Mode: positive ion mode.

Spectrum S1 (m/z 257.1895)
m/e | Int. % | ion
57.070 | 3 | C4H9+
117.071 | 4 | C9H9+
129.070 | 13 | C10H9+
131.086 | 6 | C10H11+
140.068 | 17 | 
145.101 | 14 | C11H13+
155.086 | 5 | C12H11+
157.102 | 7 | C12H13+
159.080 | 7 | C11H11O+ (loss of C7H14)
171.118 | 13 | C13H15+ (loss of C5H10O)
173.132 | 14 | C13H17+ (loss of C5H8O)
187.112 | 12 | C13H15O+ (loss of C5H10)
201.127 | 3 | C14H17O+ (loss of C4H8)
213.164 | 20 | C16H21+ (loss of C2H4O)
226.997 | 3 | 
233.901 | 6 | 
239.180 | 14 | C18H23+ (loss of H2O)
257.190 | 100 | precursor
Interpretation: The ion is C18H25O+. Confidence 1.00. Retention 395 s.

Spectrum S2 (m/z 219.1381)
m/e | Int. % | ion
57.070 | 54 | C4H9+
81.070 | 21 | C6H9+
91.054 | 67 | C7H7+
93.070 | 40 | C7H9+
105.070 | 67 | C8H9+
109.101 | 14 | C8H13+
117.070 | 58 | C9H9+
119.086 | 57 | C9H11+
121.101 | 18 | C9H13+ (loss of C5H6O2)
131.086 | 99 | C10H11+ (loss of C4H8O2)
141.070 | 21 | C11H9+ (loss of C3H10O2)
145.101 | 22 | C11H13+ (loss of C3H6O2)
157.102 | 93 | C12H13+ (loss of C2H6O2)
159.117 | 94 | C12H15+ (loss of C2H4O2)
173.133 | 42 | C13H17+ (loss of CH2O2)
183.117 | 57 | C14H15+ (loss of 2 H2O)
201.127 | 72 | C14H17O+ (loss of H2O)
219.141 | 100 | 
Interpretation: The ion is C14H19O2+. Confidence 0.99. Retention 395 s.

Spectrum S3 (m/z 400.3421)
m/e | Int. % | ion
60.081 | 12 | C3H10N+
85.028 | 100 | C4H5O2+
341.269 | 5 | C20H37O4+ (loss of C3H9N)
400.342 | 31 | precursor
Interpretation: The ion is C23H46NO4+. Likely class: Fatty Acyls. Confidence 1.00. Retention 397 s.

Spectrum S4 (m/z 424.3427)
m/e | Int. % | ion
60.081 | 14 | C3H10N+
81.070 | 4 | 
85.029 | 100 | C4H5O2+
95.085 | 4 | C7H11+
424.342 | 50 | precursor
Interpretation: The ion is C25H46NO4+. Confidence 1.00. Retention 397 s.

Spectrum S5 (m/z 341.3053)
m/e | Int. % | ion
55.055 | 5 | C4H7+
57.034 | 20 | C3H5O+
57.070 | 58 | C4H9+
67.055 | 5 | C5H7+
69.070 | 17 | C5H9+
71.086 | 47 | C5H11+
81.070 | 14 | C6H9+
83.086 | 16 | C6H11+
85.029 | 49 | C4H5O2+
85.101 | 29 | C6H13+
95.085 | 30 | C7H11+
97.101 | 17 | C7H13+
103.075 | 3 | C5H11O2+
109.101 | 12 | C8H13+
123.117 | 7 | C9H15+
244.949 | 3 | 
285.277 | 3 | 
341.305 | 100 | precursor
Interpretation: The ion is C21H41O3+. Confidence 1.00. Retention 398 s.

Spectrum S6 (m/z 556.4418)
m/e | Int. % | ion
57.070 | 11 | C4H9+
59.050 | 100 | C3H7O+
88.039 | 4 | 
115.112 | 15 | C7H15O+
117.091 | 10 | C6H13O2+
173.154 | 21 | C10H21O2+
Interpretation: Ion C28H62NO9+, likely [M+NH4]+ of C28H58O9; structure open. Confidence 0.96. Retention 403 s.
Structure candidates for C28H58O9 [M+NH4]+, most likely first: CCCCOCC(C)OCC(C)OCC(C)OCC(C)OCC(C)OCC(C)OCC(C)OCC(C)O: 0.49 | CCCCOC(C)COC(C)COC(C)COC(C)COC(C)COC(C)COC(C)COC(C)CO: 0.08 | none of these: 0.43

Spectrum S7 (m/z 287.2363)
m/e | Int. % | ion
57.071 | 10 | C4H9+
58.066 | 35 | 
93.070 | 10 | C7H9+
105.070 | 29 | C8H9+
117.959 | 10 | 
133.139 | 8 | 
143.086 | 8 | C11H11+
157.102 | 16 | C12H13+
161.134 | 9 | 
171.117 | 10 | C13H15+
187.148 | 8 | C14H19+
203.182 | 9 | 
235.895 | 15 | 
238.725 | 9 | 
269.226 | 71 | C20H29+ (loss of H2O)
270.231 | 9 | 
280.789 | 8 | 
287.237 | 100 | precursor
Interpretation: The ion is C20H31O+. Confidence 0.97. Retention 404 s.

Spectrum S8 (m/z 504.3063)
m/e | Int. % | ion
120.966 | 16 | 
145.998 | 4 | C2H6NNaO3P+
176.992 | 5 | C3H7NaO5P+
195.003 | 12 | C3H9NaO6P+
303.077 | 3 | 
341.305 | 33 | C21H41O3+
431.942 | 3 | 
443.255 | 26 | C21H41NaO6P+ (loss of C2H7NO)
461.264 | 100 | C21H43NaO7P+ (loss of C2H5N)
462.267 | 4 | 
504.308 | 12 | precursor
Interpretation: C23H48NO7P, seen as [M+Na]+: LPE 18:0. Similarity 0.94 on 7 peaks. Retention 405 s.

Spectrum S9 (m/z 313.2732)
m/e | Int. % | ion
55.055 | 4 | C4H7+
57.034 | 15 | C3H5O+
57.070 | 57 | C4H9+
67.055 | 8 | C5H7+
69.070 | 10 | C5H9+
71.086 | 44 | C5H11+
81.070 | 17 | C6H9+
83.086 | 14 | C6H11+
85.101 | 27 | C6H13+
89.060 | 3 | 
95.086 | 27 | C7H11+
97.101 | 9 | C7H13+
109.101 | 13 | C8H13+
123.117 | 6 | C9H15+
137.133 | 3 | C10H17+
239.237 | 3 | C16H31O+ (loss of C3H6O2)
257.247 | 6 | C16H33O2+ (loss of C3H4O)
313.273 | 100 | precursor
Interpretation: The ion is C19H37O3+. Likely class: Glycerolipids. Confidence 1.00. Retention 406 s.

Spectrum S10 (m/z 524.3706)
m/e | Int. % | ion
60.081 | 6 | C3H10N+
86.097 | 19 | C5H12N+
88.039 | 6 | C3H6NO2+
104.107 | 82 | C5H14NO+
106.050 | 4 | 
125.000 | 7 | C2H6O4P+
155.010 | 3 | 
184.073 | 100 | C5H15NO4P+
339.289 | 8 | C21H39O3+
506.360 | 4 | 
524.371 | 7 | precursor
Interpretation: Level 3: LPC 18:0 | C26H54NO7P | [M+H]+. Retention 408 s.

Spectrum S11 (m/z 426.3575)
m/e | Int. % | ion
60.081 | 13 | C3H10N+
85.029 | 100 | C4H5O2+
144.102 | 4 | 
426.358 | 40 | precursor
Interpretation: The ion is C25H48NO4+. Likely class: Fatty Acyls. Confidence 1.00. Retention 408 s.

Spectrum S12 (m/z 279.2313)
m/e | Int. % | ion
55.055 | 12 | C4H7+
57.070 | 11 | C4H9+
67.055 | 53 | C5H7+
69.070 | 27 | C5H9+
71.086 | 22 | C5H11+
81.070 | 95 | C6H9+
83.086 | 11 | C6H11+
93.070 | 25 | C7H9+
95.085 | 100 | C7H11+
99.080 | 29 | C6H11O+
107.086 | 19 | C8H11+
109.101 | 60 | C8H13+
121.101 | 21 | C9H13+
135.117 | 25 | C10H15+
137.132 | 11 | C10H17+
147.117 | 22 | C11H15+
261.221 | 13 | C18H29O+ (loss of H2O)
279.232 | 79 | precursor
Interpretation: The ion is C18H31O2+. Confidence 1.00. Retention 408 s.

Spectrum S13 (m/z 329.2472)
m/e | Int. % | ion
59.050 | 11 | C3H7O+
67.055 | 13 | C5H7+
79.055 | 11 | C6H7+
81.070 | 8 | C6H9+
89.060 | 8 | 
91.055 | 11 | C7H7+
93.070 | 8 | C7H9+
105.071 | 8 | C8H9+
107.086 | 10 | C8H11+
117.070 | 31 | C9H9+
131.086 | 14 | C10H11+
145.101 | 9 | C11H13+
175.150 | 8 | 
209.132 | 8 | 
293.228 | 11 | C22H29+ (loss of 2 H2O)
311.238 | 11 | C22H31O+ (loss of H2O)
318.810 | 8 | 
329.247 | 100 | precursor
Interpretation: The ion is C22H33O2+. Confidence 1.00. Retention 409 s.

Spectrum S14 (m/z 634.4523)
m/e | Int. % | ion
57.070 | 16 | C4H9+
71.086 | 33 | C5H11+
85.101 | 19 | C6H13+
87.044 | 20 | C4H7O2+
89.060 | 100 | C4H9O2+
93.070 | 4 | C7H9+
121.065 | 25 | C8H9O+
131.071 | 4 | C6H11O3+
133.086 | 70 | C6H13O3+
147.080 | 13 | C10H11O+
149.096 | 3 | C10H13O+
163.112 | 3 | C11H15O+
165.091 | 14 | C10H13O2+
177.112 | 16 | C8H17O4+
184.073 | 11 | 
247.205 | 26 | C17H27O+
291.231 | 23 | C19H31O2+
Interpretation: Level 2: Nonoxynol-9 | C33H60O10 | [M+NH4]+ | CCCCCCCCCc1ccc(OCCOCCOCCOCCOCCOCCOCCOCCOCCO)cc1. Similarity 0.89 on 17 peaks. Retention 412 s.

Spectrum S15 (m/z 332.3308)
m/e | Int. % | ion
58.066 | 19 | C3H8N+
71.086 | 2 | C5H11+
91.054 | 55 | C7H7+
92.057 | 2 | 
95.086 | 2 | C7H11+
240.268 | 28 | C16H34N+ (loss of C7H8)
301.216 | 2 | 
314.029 | 2 | 
332.331 | 100 | precursor
Interpretation: The ion is C23H42N+. Confidence 1.00. Retention 412 s.

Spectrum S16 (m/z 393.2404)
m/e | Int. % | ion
57.070 | 19 | C4H9+
67.055 | 4 | 
69.070 | 5 | C5H9+
71.086 | 11 | C5H11+
81.070 | 5 | C6H9+
83.086 | 5 | C6H11+
85.102 | 6 | C6H13+
89.060 | 3 | 
95.086 | 14 | C7H11+
98.984 | 30 | H4O4P+
109.102 | 4 | C8H13+
155.010 | 100 | C3H8O5P+
183.042 | 21 | C5H12O5P+
239.235 | 4 | 
Interpretation: The ion is C19H38O6P+. Likely class: Glycerophospholipids. Confidence 1.00. Retention 415 s.
Structure candidates for C19H37O6P [M+H]+, most likely first: CPA(16:0/0:0), CCCCCCCCCCCCCCCC(=O)OCC1COP(=O)(O)O1: 0.30 | none of these: 0.70

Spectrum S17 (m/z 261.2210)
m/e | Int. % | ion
57.071 | 13 | C4H9+
79.055 | 12 | C6H7+
81.070 | 28 | C6H9+
93.070 | 29 | C7H9+
95.086 | 37 | C7H11+
107.086 | 14 | C8H11+
121.102 | 41 | C9H13+
131.086 | 12 | C10H11+
133.102 | 10 | C10H13+
135.117 | 24 | C10H15+
147.117 | 12 | C11H15+
149.133 | 15 | C11H17+
159.117 | 10 | C12H15+
163.148 | 15 | C12H19+ (loss of C6H10O)
228.980 | 10 | 
237.909 | 13 | 
243.212 | 29 | C18H27+ (loss of H2O)
261.221 | 100 | precursor
Interpretation: The ion is C18H29O+. Confidence 1.00. Retention 415 s.

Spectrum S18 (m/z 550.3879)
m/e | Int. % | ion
60.081 | 7 | C3H10N+
86.097 | 26 | C5H12N+
88.039 | 9 | C3H6NO2+
104.107 | 88 | C5H14NO+
106.050 | 6 | C3H8NO3+
125.000 | 8 | C2H6O4P+
155.011 | 5 | C3H8O5P+
184.074 | 100 | C5H15NO4P+
365.303 | 9 | 
550.386 | 8 | precursor
Interpretation: lysophosphatidylcholine; LPC 20:1; C28H56NO7P; [M+H]+. The chain is known only by its carbons and double bonds. Retention 418 s.

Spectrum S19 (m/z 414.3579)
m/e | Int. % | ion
56.082 | 4 | 
60.081 | 8 | C3H10N+
84.923 | 4 | 
85.029 | 100 | C4H5O2+
89.060 | 27 | 
97.081 | 4 | 
99.095 | 4 | 
119.086 | 33 | C9H11+
128.023 | 5 | 
133.086 | 17 | 
150.822 | 5 | 
152.139 | 4 | 
160.176 | 4 | 
201.813 | 4 | 
269.743 | 4 | 
295.362 | 5 | 
414.358 | 43 | precursor
Interpretation: The ion is C24H48NO4+. Likely class: Fatty Acyls. Confidence 0.99. Retention 418 s.

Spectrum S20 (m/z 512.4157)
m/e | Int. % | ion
89.060 | 100 | C4H9O2+
133.086 | 65 | C6H13O3+
177.112 | 16 | C8H17O4+
327.201 | 28 | C14H31O8+
Interpretation: Ion C26H58NO8+, likely [M+NH4]+ of C26H54O8; structure open. Likely class: Organooxygen compounds. Confidence 0.96. Retention 419 s.
Structure candidates for C26H54O8 [M+NH4]+, most likely first: Dodecylheptaglycol, CCCCCCCCCCCCOCCOCCOCCOCCOCCOCCOCCO: 0.30 | CCCCCCCCCCC(C)OCCOCCOCCOCCOCCOCCOCCO (in silico): 0.05 | none of these: 0.65

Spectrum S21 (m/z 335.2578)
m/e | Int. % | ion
57.034 | 15 | C3H5O+
67.055 | 29 | C5H7+
69.070 | 13 | C5H9+
79.055 | 12 | C6H7+
81.070 | 56 | C6H9+
93.070 | 23 | C7H9+
95.086 | 53 | C7H11+
107.086 | 18 | C8H11+
109.101 | 27 | C8H13+
121.101 | 26 | C9H13+
123.116 | 13 | C9H15+
135.117 | 26 | C10H15+
147.117 | 12 | C11H15+
149.132 | 19 | C11H17+
173.133 | 7 | C13H17+
243.211 | 14 | C18H27+ (loss of C3H8O3)
261.221 | 17 | C18H29O+ (loss of C3H6O2)
335.258 | 100 | precursor
Interpretation: The ion is C21H35O3+. Confidence 1.00. Retention 419 s.

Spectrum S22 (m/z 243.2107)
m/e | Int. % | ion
67.055 | 4 | C5H7+
81.070 | 7 | C6H9+
95.086 | 11 | C7H11+
105.070 | 10 | C8H9+
109.101 | 4 | C8H13+
119.086 | 8 | C9H11+
121.101 | 7 | C9H13+
131.086 | 16 | C10H11+
133.101 | 14 | C10H13+
135.117 | 10 | C10H15+
145.101 | 22 | C11H13+ (loss of C7H14)
147.117 | 16 | C11H15+ (loss of C7H12)
159.117 | 8 | C12H15+ (loss of C6H12)
161.132 | 23 | C12H17+ (loss of C6H10)
173.133 | 18 | C13H17+ (loss of C5H10)
187.148 | 11 | C14H19+ (loss of C4H8)
201.164 | 4 | C15H21+ (loss of C3H6)
243.211 | 100 | precursor
Interpretation: The ion is C18H27+. Confidence 1.00. Retention 419 s.

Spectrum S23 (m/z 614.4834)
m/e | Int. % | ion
57.070 | 11 | C4H9+
59.050 | 100 | C3H7O+
89.060 | 6 | C4H9O2+
101.096 | 4 | 
115.112 | 13 | C7H15O+
117.091 | 7 | C6H13O2+
133.086 | 4 | 
173.154 | 17 | C10H21O2+
Interpretation: Ion C31H68NO10+, likely [M+NH4]+ of C31H64O10; structure open. Confidence 0.95. Retention 421 s.
Structure candidates for C31H64O10 [M+NH4]+, most likely first: CCCCOCC(C)OCC(C)OCC(C)OCC(C)OCC(C)OCC(C)OCC(C)OCC(C)OCC(C)O: 0.46 | CCCCOC(C)COC(C)COC(C)COC(C)COC(C)COC(C)COC(C)COC(C)COC(C)CO: 0.09 | none of these: 0.45

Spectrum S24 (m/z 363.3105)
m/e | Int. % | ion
57.071 | 3 | 
81.070 | 3 | 
89.060 | 100 | 
107.071 | 5 | C4H11O3+
133.086 | 43 | 
151.097 | 15 | C6H15O4+
177.114 | 5 | 
195.123 | 44 | C8H19O5+
331.265 | 3 | 
Interpretation: Ion C20H43O5+, likely [M+H]+ of C20H42O5; structure open. Confidence 0.98. Retention 422 s.
Structure candidates for C20H42O5 [M+H]+, most likely first: 3,6,9,12-Tetraoxatetracosan-1-ol, CCCCCCCCCCCCOCCOCCOCCOCCO: 0.30 | 2-[2-[2-(2-dodecan-2-yloxyethoxy)ethoxy]ethoxy]ethanol, CCCCCCCCCCC(C)OCCOCCOCCOCCO: 0.08 | none of these: 0.62

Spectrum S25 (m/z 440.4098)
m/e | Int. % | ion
62.061 | 16 | C2H8NO+
71.086 | 4 | C5H11+
84.081 | 3 | 
85.065 | 13 | C5H9O+
89.060 | 4 | 
102.091 | 21 | C5H12NO+
123.117 | 6 | C9H15+
133.086 | 4 | 
283.263 | 66 | C18H35O2+
284.269 | 4 | 
300.289 | 7 | C18H38NO2+
337.368 | 3 | 
340.322 | 86 | C21H42NO2+
341.324 | 5 | 
385.699 | 3 | 
390.098 | 3 | 
424.937 | 3 | 
440.410 | 100 | precursor
Interpretation: Ion C27H54NO3+, likely [M+H]+ of C27H53NO3; structure open. Likely class: Fatty Acyls. Confidence 0.96. Retention 422 s.
Structure candidates for C27H53NO3 [M+H]+, most likely first: CCCCCCCCCCCCCCCC(=O)OCCN1C(C)(C)CC(O)CC1(C)C (in silico): 0.20 | none of these: 0.80

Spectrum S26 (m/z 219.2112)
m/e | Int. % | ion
67.055 | 32 | C5H7+
69.070 | 3 | 
79.054 | 25 | C6H7+
81.070 | 33 | C6H9+
83.086 | 3 | 
93.070 | 36 | C7H9+
95.086 | 30 | C7H11+
107.086 | 39 | C8H11+
109.101 | 8 | C8H13+
121.101 | 100 | C9H13+ (loss of C7H14)
123.117 | 14 | C9H15+ (loss of C7H12)
135.117 | 58 | C10H15+ (loss of C6H12)
137.133 | 7 | C10H17+ (loss of C6H10)
149.133 | 29 | C11H17+ (loss of C5H10)
163.148 | 5 | C12H19+ (loss of C4H8)
177.163 | 6 | C13H21+ (loss of C3H6)
219.211 | 88 | precursor
Interpretation: The ion is C16H27+. Possibly formed in the source. Confidence 1.00. Retention 424 s.

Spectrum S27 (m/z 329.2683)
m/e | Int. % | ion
57.034 | 24 | C3H5O+
57.070 | 30 | C4H9+
59.050 | 30 | C3H7O+
67.055 | 26 | C5H7+
69.070 | 47 | C5H9+
71.086 | 23 | C5H11+
81.070 | 62 | C6H9+
83.086 | 38 | C6H11+
95.086 | 53 | C7H11+
97.065 | 25 | C6H9O+
97.101 | 36 | C7H13+
107.086 | 23 | C8H11+
109.101 | 27 | C8H13+
121.101 | 100 | C9H13+
135.117 | 66 | C10H15+
149.133 | 32 | C11H17+
219.211 | 80 | C16H27+
237.221 | 45 | C16H29O+ (loss of C3H8O3)
Interpretation: Ion C19H37O4+, likely [M+H]+ of C19H36O4; structure open. Confidence 0.95. Retention 425 s.

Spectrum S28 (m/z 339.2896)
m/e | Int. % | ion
55.055 | 18 | C4H7+
57.034 | 10 | C3H5O+
57.070 | 12 | C4H9+
67.055 | 15 | C5H7+
69.070 | 30 | C5H9+
71.086 | 7 | C5H11+
79.054 | 7 | C6H7+
81.070 | 23 | C6H9+
83.086 | 28 | C6H11+
93.070 | 10 | C7H9+
95.086 | 27 | C7H11+
97.101 | 18 | C7H13+
107.086 | 8 | C8H11+
109.101 | 14 | C8H13+
121.101 | 16 | C9H13+
135.117 | 12 | C10H15+
149.133 | 7 | C11H17+
339.290 | 100 | precursor
Interpretation: The ion is C21H39O3+. Confidence 1.00. Retention 426 s.

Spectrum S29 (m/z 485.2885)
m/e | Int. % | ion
57.070 | 18 | 
59.050 | 9 | 
71.086 | 11 | 
81.070 | 7 | 
83.086 | 5 | 
85.102 | 8 | 
89.060 | 4 | 
95.086 | 10 | 
98.984 | 5 | 
109.101 | 4 | C8H13+
155.011 | 17 | C3H8O5P+
173.021 | 4 | C3H10O6P+
210.113 | 4 | 
312.181 | 3 | 
313.274 | 100 | C19H37O3+
314.278 | 10 | 
Interpretation: Tentative: LPG 16:0 (C22H45O9P, [M+H]+). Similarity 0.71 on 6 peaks. Retention 431 s.

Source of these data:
Organism: Mus musculus
Instrument: Q Exactive
Study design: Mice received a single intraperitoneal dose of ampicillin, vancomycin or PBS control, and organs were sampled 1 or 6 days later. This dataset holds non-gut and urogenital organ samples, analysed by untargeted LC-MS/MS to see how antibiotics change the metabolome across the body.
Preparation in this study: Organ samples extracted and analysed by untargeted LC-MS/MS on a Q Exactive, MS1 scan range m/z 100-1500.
Material: lung
Sex: female
Study: ABX 3D Mouse Plates 22-28
Accession: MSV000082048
